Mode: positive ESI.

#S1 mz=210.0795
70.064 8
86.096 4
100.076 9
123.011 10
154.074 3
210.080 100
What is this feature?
3[N-Morpholino]propane sulfonic acid, O=S(=O)(O)CCCN1CCOCC1; C7H15NO4S, [M+H]+. No standard was run. Class: Oxazinanes. (p = 0.93). Retention 1.1 min.
Assigned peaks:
  m/z 70.064 C4H8N+ (C3H8O4S lost)
  m/z 86.096 C5H12N+ (C2H4O4S lost)
  m/z 100.076 C5H10NO+ methylene-morpholinium
  m/z 123.011 C3H7O3S+ (C4H9NO lost)
  m/z 210.080 C7H16NO4S+ (precursor)
Ranked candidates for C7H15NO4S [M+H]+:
  3[N-Morpholino]propane sulfonic acid, O=S(=O)(O)CCCN1CCOCC1: 0.93
  something else: 0.07

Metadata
Source: Burkholderia thailandensis
Instrument: impact II
Preparation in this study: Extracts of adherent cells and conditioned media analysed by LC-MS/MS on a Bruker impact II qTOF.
Material: bacterial culture extract
Strain: E264
Title: Burkholderia thailandensis-exposed Murine Airway Epithelial and Murine Macrophage Cells and Monocultures
Repository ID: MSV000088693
